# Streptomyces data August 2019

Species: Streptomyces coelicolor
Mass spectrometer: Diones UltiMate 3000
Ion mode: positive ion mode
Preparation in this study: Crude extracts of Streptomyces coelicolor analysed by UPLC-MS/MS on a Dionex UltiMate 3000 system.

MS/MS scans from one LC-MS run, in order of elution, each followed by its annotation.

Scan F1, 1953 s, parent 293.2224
276.1950 100 C17H26NO2+ (loss of NH3)
259.1688 69
231.1735 20 C16H23O+ (loss of CH6N2O)
163.1114 12 C11H15O+
233.1900 12 C16H25O+ (loss of CH4N2O)
199.1480 10 C15H19+ (loss of C2H10N2O2)
248.1999 9 C16H26NO+ (loss of CH3NO)
189.1628 8 C14H21+
293.2226 7 C17H29N2O2+ precursor
203.1783 6 C15H23+ (loss of C2H6N2O2)
Result: Composition C17H29N2O2+; not identified further.

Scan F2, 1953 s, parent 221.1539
161.1321 100 C12H17+ (loss of C2H4O2)
203.1423 68 C14H19O+ (loss of H2O)
221.1531 50 C14H21O2+ precursor
159.1166 45 C12H15+ (loss of C2H6O2)
185.1319 36 C14H17+ (loss of 2 H2O)
145.1007 23 C11H13+ (loss of C3H8O2)
61.0293 8 C2H5O2+
133.1016 8 C10H13+ (loss of C4H8O2)
119.0853 7 C9H11+
143.0852 6 C11H11+ (loss of C3H10O2)
Result: Ion C14H21O2+, likely [M+H]+ of C14H20O2; structure open.

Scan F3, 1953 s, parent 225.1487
85.0654 100 C5H9O+
193.1218 54 C12H17O2+ (loss of CH4O)
147.1156 40 C11H15+ (loss of C2H6O3)
165.1275 29 C11H17O+ (loss of C2H4O2)
175.1110 25 C12H15O+ (loss of CH6O2)
133.1008 14 C10H13+ (loss of C3H8O3)
109.0649 14 C7H9O+
207.1371 13 C13H19O2+ (loss of H2O)
91.8835 12
184.1051 11
Result: Composition C13H21O3+; not identified further.

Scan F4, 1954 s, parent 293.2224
276.1950 100 C17H26NO2+ (loss of NH3)
259.1685 70
231.1742 20 C16H23O+ (loss of CH6N2O)
163.1112 15 C11H15O+
233.1888 12 C16H25O+ (loss of CH4N2O)
199.1476 11 C15H19+ (loss of C2H10N2O2)
248.2005 10 C16H26NO+ (loss of CH3NO)
258.1862 6 C17H24NO+ (loss of H2O + NH3)
213.1633 5 C16H21+ (loss of CH8N2O2)
189.0904 5
Result: Composition C17H29N2O2+; not identified further.

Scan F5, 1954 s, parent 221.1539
161.1320 100 C12H17+ (loss of C2H4O2)
203.1427 60 C14H19O+ (loss of H2O)
221.1528 57 C14H21O2+ precursor
159.1165 47 C12H15+ (loss of C2H6O2)
185.1319 38 C14H17+ (loss of 2 H2O)
145.1006 27 C11H13+ (loss of C3H8O2)
163.1115 10 C11H15O+ (loss of C3H6O)
133.1009 9 C10H13+ (loss of C4H8O2)
61.0293 8 C2H5O2+
175.1483 7 C13H19+ (loss of CH2O2)
Result: Composition C14H21O2+; not identified further.

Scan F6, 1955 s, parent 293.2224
276.1950 100 C17H26NO2+ (loss of NH3)
259.1685 71
163.1113 17 C11H15O+
231.1740 15 C16H23O+ (loss of CH6N2O)
233.1897 13 C16H25O+ (loss of CH4N2O)
199.1480 11 C15H19+ (loss of C2H10N2O2)
248.1999 7 C16H26NO+ (loss of CH3NO)
213.1632 5 C16H21+ (loss of CH8N2O2)
145.1009 5 C11H13+
217.1582 5 C15H21O+ (loss of C2H8N2O)
Result: Composition C17H29N2O2+; not identified further.

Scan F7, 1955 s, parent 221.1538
161.1321 100 C12H17+ (loss of C2H4O2)
221.1529 73 C14H21O2+ precursor
203.1428 67 C14H19O+ (loss of H2O)
159.1167 41 C12H15+ (loss of C2H6O2)
185.1322 32 C14H17+ (loss of 2 H2O)
145.1011 24 C11H13+ (loss of C3H8O2)
133.1010 16 C10H13+ (loss of C4H8O2)
121.0648 10 C8H9O+
91.8770 9
197.0620 9
Result: Composition C14H21O2+; not identified further.

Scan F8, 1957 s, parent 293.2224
276.1949 100 C17H26NO2+ (loss of NH3)
259.1686 74
231.1735 18 C16H23O+ (loss of CH6N2O)
163.1114 14 C11H15O+
233.1893 12 C16H25O+ (loss of CH4N2O)
199.1473 11 C15H19+ (loss of C2H10N2O2)
248.2005 10 C16H26NO+ (loss of CH3NO)
241.1577 7
189.0905 6
213.1631 5 C16H21+ (loss of CH8N2O2)
Result: Composition C17H29N2O2+; not identified further.
